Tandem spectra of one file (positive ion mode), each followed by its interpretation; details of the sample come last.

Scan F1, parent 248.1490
(84.081) 10 = C5H10N+
(86.097) 6 = C5H12N+
(98.096) 25 = C6H12N+
(127.086) 4
(147.014) 5
(212.128) 4
(230.139) 100 = C11H20NO4+ (loss of H2O)
(248.149) 42 = precursor
Call: Likely formula C11H21NO5 ([M+H]+, ion C11H22NO5+). Estimated probability 0.93. RT = 0.4 min.
Ranked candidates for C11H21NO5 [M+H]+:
- 12% OCC1OC(O)(CN2CCCCC2)C(O)C1O
- 5% 2-(hydroxymethyl)-6-piperidin-1-yloxane-3,4,5-triol, OCC1OC(N2CCCCC2)C(O)C(O)C1O
- 83% something else

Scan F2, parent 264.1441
(50.021) 4
(85.028) 4 = C4H5O2+
(86.097) 31 = C5H12N+
(88.040) 6 = C3H6NO2+
(95.077) 4
(98.097) 6 = C6H12N+
(103.100) 4
(114.091) 5
(128.107) 5 = C7H14NO+
(131.057) 13
(132.102) 7 = C6H14NO2+
(138.103) 6
(144.102) 7 = C7H14NO2+
(149.033) 5
(156.039) 4
(182.118) 15 = C10H16NO2+ (loss of CH6O4)
(200.128) 100 = C10H18NO3+ (loss of CH2O2 + H2O)
(218.139) 24 = C10H20NO4+ (loss of CH2O2)
(225.195) 4
(228.123) 49 = C11H18NO4+ (loss of 2 H2O)
(246.133) 90 = C11H20NO5+ (loss of H2O)
(264.144) 8 = precursor
Call: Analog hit: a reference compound | CC(C)CC(NC(C=O)C(O)C(O)C(O)CO)C(=O)O | [M+H]+ | delta -30.0106 | -CH2O. Ion C11H22NO6+, neutral C11H21NO6. Treat the relationship as a lead only. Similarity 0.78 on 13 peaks. RT = 0.4 min

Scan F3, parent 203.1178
(86.060) 4
(86.096) 6
(157.133) 4
(158.118) 6
(160.076) 48 = C10H10NO+ (loss of C2H5N)
(174.091) 55 = C11H12NO+ (loss of CH3N)
(186.091) 100 = C12H12NO+ (loss of NH3)
(203.119) 14 = precursor
Call: The ion is C12H15N2O+. Estimated probability 1.00. RT = 0.5 min

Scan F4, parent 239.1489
(89.060) 100 = C4H9O2+
(107.070) 5 = C4H11O3+
(133.086) 34 = C6H13O3+
(193.133) 5
Call: The ion is C10H23O6+. Likely class: Organooxygen compounds. Estimated probability 1.00. RT = 0.7 min

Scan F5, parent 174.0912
(99.056) 2
(102.132) 2
(110.902) 2
(146.060) 67 = C9H8NO+ (loss of C2H4)
(156.139) 3
(174.091) 100 = precursor
Call: Likely formula C11H11NO ([M+H]+, ion C11H12NO+). Estimated probability 0.92. RT = 1.2 min.
Ranked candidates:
- 6% ethyl (E)-3-(4-aminophenyl)prop-2-enoate, CCOC(=O)C=Cc1ccc(N)cc1 as [M+H-H2O]+
- 4% 1-ethylquinolin-4-one, CCn1ccc(=O)c2ccccc21 as [M+H]+
- 90% something else

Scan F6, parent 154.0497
(72.937) 5
(90.948) 5
(112.032) 5
(112.039) 42 = C5H6NO2+ (loss of C2H2O)
(113.963) 16
(131.974) 9
(140.034) 100 = C6H6NO3+ (loss of CH2)
(154.049) 10 = precursor
Call: Likely formula C7H7NO3 ([M+H]+, ion C7H8NO3+). Estimated probability 0.94. RT = 1.4 min

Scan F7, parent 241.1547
(118.053) 6
(177.139) 80 = C11H17N2+ (loss of CH2O2 + H2O)
(205.134) 18 = C12H17N2O+ (loss of 2 H2O)
(223.144) 100 = C12H19N2O2+ (loss of H2O)
Call: Likely formula C12H20N2O3 ([M+H]+, ion C12H21N2O3+). Estimated probability 0.98. RT = 1.9 min

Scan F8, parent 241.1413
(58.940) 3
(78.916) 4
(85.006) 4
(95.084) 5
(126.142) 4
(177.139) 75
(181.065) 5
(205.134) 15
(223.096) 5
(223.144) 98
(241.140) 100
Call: No annotation. RT = 1.9 min

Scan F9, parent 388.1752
(86.096) 100 = C5H12N+
(123.044) 6 = C7H7O2+
(139.039) 3
(151.039) 27 = C8H7O3+
(181.050) 4
(303.086) 55 = C16H15O6+ (loss of C5H11N)
Call: The ion is C21H26NO6+. Likely class: Flavonoids. Estimated probability 0.99. RT = 2.4 min

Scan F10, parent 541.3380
(84.081) 5 = C5H10N+
(98.096) 5 = C6H12N+
(112.112) 33 = C7H14N+
(129.138) 27 = C7H17N2+
(151.075) 9 = C9H11O2+
(155.117) 5 = C8H15N2O+
(191.070) 100 = C11H11O3+
(206.117) 5 = C12H16NO2+
(247.145) 6 = C14H19N2O2+
(248.128) 20 = C14H18NO3+
(277.191) 4
(303.171) 5 = C17H23N2O3+
(319.201) 6 = C18H27N2O3+
(362.243) 8 = C20H32N3O3+
(377.254) 15 = C20H33N4O3+
(393.286) 4 = C21H37N4O3+
(541.338) 58 = precursor
Call: Likely formula C30H44N4O5 ([M+H]+, ion C30H45N4O5+). Estimated probability 0.90. RT = 2.6 min

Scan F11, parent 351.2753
(58.065) 6 = C3H8N+
(72.081) 4 = C4H10N+
(84.081) 14 = C5H10N+
(90.908) 3
(107.049) 7
(112.112) 81 = C7H14N+
(129.139) 54 = C7H17N2+
(203.222) 4
(206.117) 36 = C12H16NO2+
(277.190) 23 = C16H25N2O2+ (loss of C3H10N2)
(293.135) 4
(336.180) 3
(351.275) 100 = precursor
Call: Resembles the [M+H-H2O]+ spectrum of FA 8:2;O amide of spermine (m/z 323.2805); the precursor differs by +CO. That gives C19H35N4O2+. The formula is firmer than the structure. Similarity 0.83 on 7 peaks. RT = 2.6 min

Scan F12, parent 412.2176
(71.049) 10 = C4H7O+
(75.044) 9 = C3H7O2+
(81.034) 40 = C5H5O+
(83.013) 4 = C4H3O2+
(85.065) 4
(86.097) 6
(95.049) 20 = C6H7O+
(97.028) 20 = C5H5O2+
(99.044) 30 = C5H7O2+
(101.060) 4 = C5H9O2+
(104.107) 23
(109.028) 10 = C6H5O2+
(111.044) 22 = C6H7O2+
(113.060) 15 = C6H9O2+
(115.040) 3
(125.060) 8 = C7H9O2+
(127.075) 26 = C7H11O2+
(141.055) 21 = C7H9O3+
(155.070) 100 = C8H11O3+
(173.081) 49 = C8H13O4+
(184.073) 19 = C9H12O4+•
(205.106) 5 = C9H17O5+
Call: The ion is C17H34NO10+. Estimated probability 0.94. RT = 2.7 min

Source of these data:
Source given for the study: environmental samples
Acquired on: Q Exactive
Study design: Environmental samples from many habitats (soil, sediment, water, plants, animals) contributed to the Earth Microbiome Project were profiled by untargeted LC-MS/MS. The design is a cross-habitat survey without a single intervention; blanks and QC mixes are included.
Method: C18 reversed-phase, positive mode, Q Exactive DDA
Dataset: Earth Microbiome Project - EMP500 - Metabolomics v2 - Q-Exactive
